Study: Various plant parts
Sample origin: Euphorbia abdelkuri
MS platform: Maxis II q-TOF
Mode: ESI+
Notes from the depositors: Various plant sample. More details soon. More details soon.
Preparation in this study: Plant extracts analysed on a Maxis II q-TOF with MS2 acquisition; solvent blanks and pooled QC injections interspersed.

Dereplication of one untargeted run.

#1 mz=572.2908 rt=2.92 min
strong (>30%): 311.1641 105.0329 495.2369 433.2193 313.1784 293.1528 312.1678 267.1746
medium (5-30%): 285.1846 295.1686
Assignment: Fragments: 495.2369 C29H35O7+, 311.1641 C20H23O3+, 105.0329 C7H5O+. Ion formula C31H42NO9+; adduct and structure open.

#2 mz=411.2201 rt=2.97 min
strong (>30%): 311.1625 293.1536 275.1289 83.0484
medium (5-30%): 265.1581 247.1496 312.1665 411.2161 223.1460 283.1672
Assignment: Main product ions: 311.1625 C20H23O3+, 293.1536 C20H21O2+, 275.1289 C16H19O4+. Ion formula C25H31O5+; adduct and structure open.

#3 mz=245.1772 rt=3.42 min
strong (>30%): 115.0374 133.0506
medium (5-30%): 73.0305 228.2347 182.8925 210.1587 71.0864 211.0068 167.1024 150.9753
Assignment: Assigned ions: 133.0506 C5H9O4+, 115.0374 C5H7O3+, 71.0864 C5H11+. C13H25O4+; most likely C13H24O4 as [M+H]+. No structure assigned.

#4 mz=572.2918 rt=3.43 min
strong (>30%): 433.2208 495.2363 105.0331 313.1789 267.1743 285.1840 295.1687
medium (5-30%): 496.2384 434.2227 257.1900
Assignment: C31H42NO9+; most likely C31H38O9 as [M+NH4]+. No structure assigned.

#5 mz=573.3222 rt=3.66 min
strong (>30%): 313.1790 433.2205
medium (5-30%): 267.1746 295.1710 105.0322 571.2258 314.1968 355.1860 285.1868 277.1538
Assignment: Unassigned.

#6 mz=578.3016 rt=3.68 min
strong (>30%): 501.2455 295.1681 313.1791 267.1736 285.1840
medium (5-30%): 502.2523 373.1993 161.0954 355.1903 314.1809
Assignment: C30H44NO10+; most likely C30H40O10 as [M+NH4]+. No structure assigned.

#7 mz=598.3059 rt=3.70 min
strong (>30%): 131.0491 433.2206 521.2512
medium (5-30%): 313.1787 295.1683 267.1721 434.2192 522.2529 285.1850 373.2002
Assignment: C33H44NO9+; most likely C33H40O9 as [M+NH4]+. No structure assigned.

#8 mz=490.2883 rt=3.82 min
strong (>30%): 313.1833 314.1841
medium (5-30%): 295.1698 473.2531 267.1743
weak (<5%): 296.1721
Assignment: No confident match or formula.

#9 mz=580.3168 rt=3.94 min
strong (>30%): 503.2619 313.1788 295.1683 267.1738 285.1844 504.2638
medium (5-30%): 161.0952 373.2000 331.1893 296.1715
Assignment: C30H46NO10+; most likely C30H42O10 as [M+NH4]+. No structure assigned.

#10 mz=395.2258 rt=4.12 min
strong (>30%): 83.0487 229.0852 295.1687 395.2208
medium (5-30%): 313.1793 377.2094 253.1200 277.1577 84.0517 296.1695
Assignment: Fragment formulas: 377.2094 C25H29O3+, 229.0852 C14H13O3+, 83.0487 C5H7O+. Ion formula C25H31O4+; adduct and structure open.

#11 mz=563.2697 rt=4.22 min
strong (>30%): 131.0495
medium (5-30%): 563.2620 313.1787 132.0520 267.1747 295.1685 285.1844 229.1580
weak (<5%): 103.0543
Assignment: Ion formula C33H39O8+; adduct and structure open.

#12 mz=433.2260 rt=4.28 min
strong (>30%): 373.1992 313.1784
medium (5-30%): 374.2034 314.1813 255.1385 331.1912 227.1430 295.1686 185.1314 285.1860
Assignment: Main product ions: 373.1992 C22H29O5+, 331.1912 C20H27O4+, 255.1385 C17H19O2+. C24H33O7+; most likely C24H32O7 as [M+H]+. No structure assigned.

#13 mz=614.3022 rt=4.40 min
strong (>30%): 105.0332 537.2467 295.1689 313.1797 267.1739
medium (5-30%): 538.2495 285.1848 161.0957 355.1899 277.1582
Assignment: Fragments: 537.2467 C31H37O8+, 267.1739 C19H23O+, 105.0332 C7H5O+. C33H44NO10+; most likely C33H40O10 as [M+NH4]+. No structure assigned.

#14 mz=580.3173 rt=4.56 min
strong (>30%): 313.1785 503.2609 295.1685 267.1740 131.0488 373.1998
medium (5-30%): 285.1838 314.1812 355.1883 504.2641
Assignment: C30H46NO10+; most likely C30H42O10 as [M+NH4]+. No structure assigned.

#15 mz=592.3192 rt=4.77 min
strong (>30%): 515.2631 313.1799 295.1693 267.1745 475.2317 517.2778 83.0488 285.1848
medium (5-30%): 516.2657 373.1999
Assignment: C31H46NO10+; most likely C31H42O10 as [M+NH4]+. No structure assigned.

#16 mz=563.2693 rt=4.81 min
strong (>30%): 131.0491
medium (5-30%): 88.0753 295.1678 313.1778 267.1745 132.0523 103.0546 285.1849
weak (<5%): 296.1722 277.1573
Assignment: Ion formula C33H39O8+; adduct and structure open.

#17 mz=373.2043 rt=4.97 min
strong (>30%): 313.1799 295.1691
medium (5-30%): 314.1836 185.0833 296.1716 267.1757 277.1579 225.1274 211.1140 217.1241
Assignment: Ion formula C22H29O5+; adduct and structure open.

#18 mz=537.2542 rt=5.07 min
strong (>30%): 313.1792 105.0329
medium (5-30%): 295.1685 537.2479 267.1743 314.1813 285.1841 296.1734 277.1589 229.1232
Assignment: Ion formula C31H37O8+; adduct and structure open.

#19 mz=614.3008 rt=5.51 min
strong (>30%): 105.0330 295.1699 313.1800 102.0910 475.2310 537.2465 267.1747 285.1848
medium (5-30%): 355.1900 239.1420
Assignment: Ion formula C33H44NO10+; adduct and structure open.

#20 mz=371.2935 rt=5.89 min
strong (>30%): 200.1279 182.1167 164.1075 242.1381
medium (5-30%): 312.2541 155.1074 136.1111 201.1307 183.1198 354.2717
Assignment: Tentative composition C20H39N2O4+.

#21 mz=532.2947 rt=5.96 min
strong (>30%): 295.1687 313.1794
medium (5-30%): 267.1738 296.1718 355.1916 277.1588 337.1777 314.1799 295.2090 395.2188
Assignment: Fragments: 355.1916 C22H27O4+, 277.1588 C20H21O+, 267.1738 C19H23O+. C29H42NO8+; most likely C29H38O8 as [M+NH4]+. No structure assigned.

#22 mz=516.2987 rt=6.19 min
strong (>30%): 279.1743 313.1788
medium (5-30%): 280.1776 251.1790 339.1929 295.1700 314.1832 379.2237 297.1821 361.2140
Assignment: Assigned ions: 379.2237 C25H31O3+, 339.1929 C22H27O3+, 297.1821 C20H25O2+, 279.1743 C20H23O+, 251.1790 C19H23+. C29H42NO7+; most likely C29H38O7 as [M+NH4]+. No structure assigned.

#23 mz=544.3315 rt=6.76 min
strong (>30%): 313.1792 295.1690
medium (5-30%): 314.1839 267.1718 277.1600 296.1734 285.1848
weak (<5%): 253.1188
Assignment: Fragment formulas: 285.1848 C19H25O2+, 277.1600 C20H21O+, 267.1718 C19H23O+. C31H46NO7+; most likely C31H42O7 as [M+NH4]+. No structure assigned. Class: Prenol lipids.

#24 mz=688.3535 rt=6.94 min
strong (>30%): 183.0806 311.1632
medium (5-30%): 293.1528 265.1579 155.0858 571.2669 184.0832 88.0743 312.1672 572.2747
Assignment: C40H50NO9+; most likely C40H46O9 as [M+NH4]+. No structure assigned.

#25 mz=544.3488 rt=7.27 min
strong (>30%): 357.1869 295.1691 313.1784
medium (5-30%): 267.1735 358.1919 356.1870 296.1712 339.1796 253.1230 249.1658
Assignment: No confident match or formula.

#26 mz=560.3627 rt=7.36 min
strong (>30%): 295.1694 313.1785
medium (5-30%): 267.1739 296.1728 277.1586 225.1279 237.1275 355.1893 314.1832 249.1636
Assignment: Fragment formulas: 277.1586 C20H21O+, 267.1739 C19H23O+, 237.1275 C17H17O+, 225.1279 C16H17O+. C32H50NO7+; most likely C32H46O7 as [M+NH4]+. No structure assigned.

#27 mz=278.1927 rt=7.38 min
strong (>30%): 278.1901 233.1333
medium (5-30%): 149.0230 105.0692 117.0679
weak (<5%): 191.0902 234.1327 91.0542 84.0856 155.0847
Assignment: Ion formula C20H24N+; adduct and structure open. Class: Dibenzocycloheptenes.

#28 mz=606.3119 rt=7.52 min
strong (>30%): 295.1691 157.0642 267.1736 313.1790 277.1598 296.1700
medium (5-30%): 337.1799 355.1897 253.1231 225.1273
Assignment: C35H44NO8+; most likely C35H40O8 as [M+NH4]+. No structure assigned.

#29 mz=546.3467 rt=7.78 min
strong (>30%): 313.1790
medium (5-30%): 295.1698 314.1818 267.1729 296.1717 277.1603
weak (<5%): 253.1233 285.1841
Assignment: C31H48NO7+; most likely C31H44O7 as [M+NH4]+. No structure assigned.

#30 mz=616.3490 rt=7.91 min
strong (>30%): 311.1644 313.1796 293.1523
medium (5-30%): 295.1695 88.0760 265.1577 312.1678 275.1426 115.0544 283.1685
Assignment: Ion formula C34H50NO9+; adduct and structure open.

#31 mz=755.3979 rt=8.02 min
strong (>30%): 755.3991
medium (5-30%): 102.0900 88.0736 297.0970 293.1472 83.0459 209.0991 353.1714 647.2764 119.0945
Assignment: Not annotated.

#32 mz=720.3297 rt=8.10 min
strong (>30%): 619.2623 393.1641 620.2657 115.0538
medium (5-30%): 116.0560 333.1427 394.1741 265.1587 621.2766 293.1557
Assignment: Unassigned.

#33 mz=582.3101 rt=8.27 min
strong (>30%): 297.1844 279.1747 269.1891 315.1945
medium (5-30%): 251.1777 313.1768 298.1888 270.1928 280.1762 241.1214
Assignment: C33H44NO8+; most likely C33H40O8 as [M+NH4]+. No structure assigned. Class: Prenol lipids.

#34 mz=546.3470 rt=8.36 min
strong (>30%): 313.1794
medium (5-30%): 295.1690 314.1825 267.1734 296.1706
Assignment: C31H48NO7+; most likely C31H44O7 as [M+NH4]+. No structure assigned.

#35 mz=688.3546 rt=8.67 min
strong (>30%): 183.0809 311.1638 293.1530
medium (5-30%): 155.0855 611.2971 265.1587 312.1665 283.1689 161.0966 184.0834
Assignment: Assigned ions: 311.1638 C20H23O3+, 183.0809 C13H11O+. C40H50NO9+; most likely C40H46O9 as [M+NH4]+. No structure assigned.

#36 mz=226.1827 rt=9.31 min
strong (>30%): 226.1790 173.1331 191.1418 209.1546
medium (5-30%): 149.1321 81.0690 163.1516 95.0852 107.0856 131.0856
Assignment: Ion formula C13H24NO2+; adduct and structure open.

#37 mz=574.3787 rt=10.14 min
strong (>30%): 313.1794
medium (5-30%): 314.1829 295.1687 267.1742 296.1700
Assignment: C33H52NO7+; most likely C33H48O7 as [M+NH4]+. No structure assigned.

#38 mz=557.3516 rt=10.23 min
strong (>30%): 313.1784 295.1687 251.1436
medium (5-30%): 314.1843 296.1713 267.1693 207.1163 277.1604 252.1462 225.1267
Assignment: Assigned ions: 277.1604 C20H21O+, 251.1436 C18H19O+, 207.1163 C16H15+. Ion formula C33H49O7+; adduct and structure open.
